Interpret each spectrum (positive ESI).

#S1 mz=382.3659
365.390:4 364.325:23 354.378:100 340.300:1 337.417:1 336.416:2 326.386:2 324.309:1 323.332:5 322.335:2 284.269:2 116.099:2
Not annotated. It comes off at 33.3 min.

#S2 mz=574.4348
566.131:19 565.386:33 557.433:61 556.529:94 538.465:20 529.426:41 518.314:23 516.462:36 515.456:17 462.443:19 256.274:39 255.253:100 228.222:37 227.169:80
Unknown. It comes off at 36.7 min.

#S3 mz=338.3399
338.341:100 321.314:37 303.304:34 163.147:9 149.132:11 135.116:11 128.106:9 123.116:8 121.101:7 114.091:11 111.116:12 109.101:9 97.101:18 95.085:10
FA 22:1 amide, C22H43NO, [M+H]+ (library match). It comes off at 36.5 min.
Annotated peaks: 338.341 = C22H44NO+ (precursor) | 321.314 = C22H41O+ loss of NH3 | 303.304 = C22H39+ loss of H2O + NH3 | 163.147 = C12H19+ | 149.132 = C11H17+ | 135.116 = C10H15+ | 128.106 = C7H14NO+ | 123.116 = C9H15+ | 121.101 = C9H13+ | 114.091 = C6H12NO+ | 111.116 = C8H15+ | 109.101 = C8H13+ | 97.101 = C7H13+

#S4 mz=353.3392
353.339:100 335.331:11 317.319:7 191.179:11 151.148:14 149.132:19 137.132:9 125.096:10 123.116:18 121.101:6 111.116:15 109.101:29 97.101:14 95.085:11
C23H45O2+; most likely C23H44O2 as [M+H]+. No structure assigned. (p = 0.91). It comes off at 32.6 min.
Annotated peaks: 353.339 = C23H45O2+ (precursor) | 335.331 = C23H43O+ loss of H2O | 317.319 = C23H41+ loss of 2 H2O | 191.179 = C14H23+ | 151.148 = C11H19+ | 149.132 = C11H17+ | 137.132 = C10H17+ | 125.096 = C8H13O+ | 123.116 = C9H15+ | 121.101 = C9H13+ | 111.116 = C8H15+ | 109.101 = C8H13+ | 97.101 = C7H13+ | 95.085 = C7H11+

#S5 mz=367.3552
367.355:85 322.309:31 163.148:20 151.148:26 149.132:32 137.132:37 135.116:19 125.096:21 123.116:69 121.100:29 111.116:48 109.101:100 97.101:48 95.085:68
C24H47O2+; most likely C24H46O2 as [M+H]+. No structure assigned. (p = 0.84). It comes off at 35.3 min.
Annotated peaks: 367.355 = C24H47O2+ (precursor) | 163.148 = C12H19+ | 151.148 = C11H19+ | 149.132 = C11H17+ | 137.132 = C10H17+ | 135.116 = C10H15+ | 125.096 = C8H13O+ | 123.116 = C9H15+ | 121.100 = C9H13+ | 111.116 = C8H15+ | 109.101 = C8H13+ | 97.101 = C7H13+ | 95.085 = C7H11+

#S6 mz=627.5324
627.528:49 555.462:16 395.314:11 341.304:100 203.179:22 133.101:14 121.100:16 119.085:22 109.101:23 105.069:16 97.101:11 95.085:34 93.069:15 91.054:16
C41H71O4+; most likely C41H72O5 as [M+H-H2O]+. No structure assigned. Class: Glycerolipids. (p = 0.94). It comes off at 33.6 min.
Annotated peaks: 627.528 = C41H71O4+ (precursor) | 395.314 = C24H43O4+ | 341.304 = C21H41O3+ | 203.179 = C15H23+ | 133.101 = C10H13+ | 121.100 = C9H13+ | 119.085 = C9H11+ | 109.101 = C8H13+ | 105.069 = C8H9+ | 97.101 = C7H13+ | 95.085 = C7H11+ | 93.069 = C7H9+ | 91.054 = C7H7+

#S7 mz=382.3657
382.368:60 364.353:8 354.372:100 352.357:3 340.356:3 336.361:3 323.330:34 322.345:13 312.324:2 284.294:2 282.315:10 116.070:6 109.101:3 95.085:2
C24H48NO2+; most likely C24H47NO2 as [M+H]+. No structure assigned. (p = 0.76). It comes off at 34.3 min.
Annotated peaks: 382.368 = C24H48NO2+ (precursor) | 354.372 = C23H48NO+ loss of CO | 323.330 = C22H43O+ loss of C2H5NO | 322.345 = C22H44N+ loss of C2H4O2 | 282.315 = C19H40N+ | 116.070 = C5H10NO2+

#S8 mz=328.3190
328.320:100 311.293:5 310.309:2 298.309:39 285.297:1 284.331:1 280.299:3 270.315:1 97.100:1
Composition C20H42NO2+; not identified further. (p = 1.00). It comes off at 33.2 min.
Annotated peaks: 328.320 = C20H42NO2+ (precursor) | 311.293 = C20H39O2+ loss of NH3 | 310.309 = C20H40NO+ loss of H2O | 298.309 = C19H40NO+ loss of CH2O | 280.299 = C19H38N+ loss of CH4O2

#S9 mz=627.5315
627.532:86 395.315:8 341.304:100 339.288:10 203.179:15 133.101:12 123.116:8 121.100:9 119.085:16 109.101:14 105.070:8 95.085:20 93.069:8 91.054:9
C41H71O4+; most likely C41H72O5 as [M+H-H2O]+. No structure assigned. Class: Glycerolipids. (p = 0.94). It comes off at 35.9 min.
Annotated peaks: 627.532 = C41H71O4+ (precursor) | 395.315 = C24H43O4+ | 341.304 = C21H41O3+ | 339.288 = C21H39O3+ | 203.179 = C15H23+ | 133.101 = C10H13+ | 123.116 = C9H15+ | 121.100 = C9H13+ | 119.085 = C9H11+ | 109.101 = C8H13+ | 105.070 = C8H9+ | 95.085 = C7H11+ | 93.069 = C7H9+ | 91.054 = C7H7+

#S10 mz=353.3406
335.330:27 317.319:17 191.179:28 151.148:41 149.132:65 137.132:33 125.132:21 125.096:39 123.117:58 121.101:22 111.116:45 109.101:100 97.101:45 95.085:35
C23H45O2+; most likely C23H44O2 as [M+H]+. No structure assigned. (p = 0.91). It comes off at 34.6 min.
Annotated peaks: 335.330 = C23H43O+ loss of H2O | 317.319 = C23H41+ loss of 2 H2O | 191.179 = C14H23+ | 151.148 = C11H19+ | 149.132 = C11H17+ | 137.132 = C10H17+ | 125.132 = C9H17+ | 125.096 = C8H13O+ | 123.117 = C9H15+ | 121.101 = C9H13+ | 111.116 = C8H15+ | 109.101 = C8H13+ | 97.101 = C7H13+ | 95.085 = C7H11+

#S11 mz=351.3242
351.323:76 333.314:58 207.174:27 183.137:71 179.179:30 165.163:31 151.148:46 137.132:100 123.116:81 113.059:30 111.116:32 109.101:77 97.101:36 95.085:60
Composition C23H43O2+; not identified further. (p = 0.98). It comes off at 33.4 min.
Annotated peaks: 351.323 = C23H43O2+ (precursor) | 333.314 = C23H41O+ loss of H2O | 207.174 = C14H23O+ | 183.137 = C11H19O2+ | 179.179 = C13H23+ | 165.163 = C12H21+ | 151.148 = C11H19+ | 137.132 = C10H17+ | 123.116 = C9H15+ | 113.059 = C6H9O2+ | 111.116 = C8H15+ | 109.101 = C8H13+ | 97.101 = C7H13+ | 95.085 = C7H11+

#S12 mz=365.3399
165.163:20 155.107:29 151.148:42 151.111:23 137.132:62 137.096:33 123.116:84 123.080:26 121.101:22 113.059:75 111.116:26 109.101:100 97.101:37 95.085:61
C24H45O2+; most likely C24H44O2 as [M+H]+. No structure assigned. (p = 0.91). It comes off at 34.0 min.
Annotated peaks: 165.163 = C12H21+ | 155.107 = C9H15O2+ | 151.148 = C11H19+ | 151.111 = C10H15O+ | 137.132 = C10H17+ | 137.096 = C9H13O+ | 123.116 = C9H15+ | 123.080 = C8H11O+ | 121.101 = C9H13+ | 113.059 = C6H9O2+ | 111.116 = C8H15+ | 109.101 = C8H13+ | 97.101 = C7H13+ | 95.085 = C7H11+

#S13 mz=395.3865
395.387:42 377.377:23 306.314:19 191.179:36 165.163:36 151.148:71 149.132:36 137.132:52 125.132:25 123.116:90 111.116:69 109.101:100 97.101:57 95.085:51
C26H51O2+; most likely C26H50O2 as [M+H]+. No structure assigned. (p = 0.81). It comes off at 34.7 min.
Annotated peaks: 395.387 = C26H51O2+ (precursor) | 377.377 = C26H49O+ loss of H2O | 191.179 = C14H23+ | 165.163 = C12H21+ | 151.148 = C11H19+ | 149.132 = C11H17+ | 137.132 = C10H17+ | 125.132 = C9H17+ | 123.116 = C9H15+ | 111.116 = C8H15+ | 109.101 = C8H13+ | 97.101 = C7H13+ | 95.085 = C7H11+

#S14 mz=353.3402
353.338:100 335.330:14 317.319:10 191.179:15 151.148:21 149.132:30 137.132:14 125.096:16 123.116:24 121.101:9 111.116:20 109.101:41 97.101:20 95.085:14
C23H45O2+; most likely C23H44O2 as [M+H]+. No structure assigned. (p = 0.91). It comes off at 33.6 min.
Annotated peaks: 353.338 = C23H45O2+ (precursor) | 335.330 = C23H43O+ loss of H2O | 317.319 = C23H41+ loss of 2 H2O | 191.179 = C14H23+ | 151.148 = C11H19+ | 149.132 = C11H17+ | 137.132 = C10H17+ | 125.096 = C8H13O+ | 123.116 = C9H15+ | 121.101 = C9H13+ | 111.116 = C8H15+ | 109.101 = C8H13+ | 97.101 = C7H13+ | 95.085 = C7H11+

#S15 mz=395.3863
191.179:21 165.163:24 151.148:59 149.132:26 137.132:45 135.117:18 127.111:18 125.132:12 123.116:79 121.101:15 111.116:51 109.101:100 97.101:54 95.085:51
C26H51O2+; most likely C26H50O2 as [M+H]+. No structure assigned. (p = 0.81). It comes off at 33.6 min.
Annotated peaks: 191.179 = C14H23+ | 165.163 = C12H21+ | 151.148 = C11H19+ | 149.132 = C11H17+ | 137.132 = C10H17+ | 135.117 = C10H15+ | 127.111 = C8H15O+ | 125.132 = C9H17+ | 123.116 = C9H15+ | 121.101 = C9H13+ | 111.116 = C8H15+ | 109.101 = C8H13+ | 97.101 = C7H13+ | 95.085 = C7H11+

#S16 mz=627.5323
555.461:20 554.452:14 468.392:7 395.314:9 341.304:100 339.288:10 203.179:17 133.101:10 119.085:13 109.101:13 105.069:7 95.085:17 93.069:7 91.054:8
C41H71O4+; most likely C41H72O5 as [M+H-H2O]+. No structure assigned. (p = 0.92). It comes off at 34.6 min.
Annotated peaks: 395.314 = C24H43O4+ | 341.304 = C21H41O3+ | 339.288 = C21H39O3+ | 203.179 = C15H23+ | 133.101 = C10H13+ | 119.085 = C9H11+ | 109.101 = C8H13+ | 105.069 = C8H9+ | 95.085 = C7H11+ | 93.069 = C7H9+ | 91.054 = C7H7+

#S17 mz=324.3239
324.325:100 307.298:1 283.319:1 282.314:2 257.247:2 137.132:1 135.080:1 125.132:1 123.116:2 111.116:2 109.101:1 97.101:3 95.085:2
Composition C21H42NO+; not identified further. (p = 0.96). It comes off at 35.6 min.
Annotated peaks: 324.325 = C21H42NO+ (precursor) | 307.298 = C21H39O+ loss of NH3 | 282.314 = C19H40N+ loss of C2H2O | 137.132 = C10H17+ | 125.132 = C9H17+ | 123.116 = C9H15+ | 111.116 = C8H15+ | 109.101 = C8H13+ | 97.101 = C7H13+ | 95.085 = C7H11+

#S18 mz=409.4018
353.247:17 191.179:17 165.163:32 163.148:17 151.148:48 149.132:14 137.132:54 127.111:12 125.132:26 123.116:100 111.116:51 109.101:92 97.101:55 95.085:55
C27H53O2+; most likely C27H52O2 as [M+H]+. No structure assigned. (p = 0.94). It comes off at 35.5 min.
Annotated peaks: 191.179 = C14H23+ | 165.163 = C12H21+ | 163.148 = C12H19+ | 151.148 = C11H19+ | 149.132 = C11H17+ | 137.132 = C10H17+ | 127.111 = C8H15O+ | 125.132 = C9H17+ | 123.116 = C9H15+ | 111.116 = C8H15+ | 109.101 = C8H13+ | 97.101 = C7H13+ | 95.085 = C7H11+

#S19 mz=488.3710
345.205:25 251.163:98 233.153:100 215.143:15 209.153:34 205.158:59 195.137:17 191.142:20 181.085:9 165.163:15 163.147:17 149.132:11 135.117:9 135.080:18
Composition C30H50NO4+; not identified further. (p = 0.99). It comes off at 32.6 min.
Annotated peaks: 345.205 = C21H29O4+ | 251.163 = C15H23O3+ | 233.153 = C15H21O2+ | 215.143 = C15H19O+ | 209.153 = C13H21O2+ | 205.158 = C14H21O+ | 195.137 = C12H19O2+ | 191.142 = C13H19O+ | 181.085 = C10H13O3+ | 165.163 = C12H21+ | 163.147 = C12H19+ | 149.132 = C11H17+ | 135.117 = C10H15+ | 135.080 = C9H11O+

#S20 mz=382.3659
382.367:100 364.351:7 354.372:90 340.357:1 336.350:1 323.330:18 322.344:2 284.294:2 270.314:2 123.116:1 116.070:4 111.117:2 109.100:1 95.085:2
C24H48NO2+; most likely C24H47NO2 as [M+H]+. No structure assigned. (p = 0.76). It comes off at 33.2 min.
Annotated peaks: 382.367 = C24H48NO2+ (precursor) | 354.372 = C23H48NO+ loss of CO | 323.330 = C22H43O+ loss of C2H5NO | 116.070 = C5H10NO2+

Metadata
Organism or sample type: Homo sapiens
Instrument: LTQ Orbitrap Velos
Preparation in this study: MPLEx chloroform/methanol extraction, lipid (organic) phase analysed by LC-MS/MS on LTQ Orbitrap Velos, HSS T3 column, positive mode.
Extract: MPLEx chloroform phase (lipids)
Method: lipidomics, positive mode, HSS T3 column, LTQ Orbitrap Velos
Time: 12 h
Material: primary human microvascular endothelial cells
Treatment: icMERS-CoV infection
Project: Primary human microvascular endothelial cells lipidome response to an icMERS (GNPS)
Tags: omics, lipidomics, MERS-CoV
MassIVE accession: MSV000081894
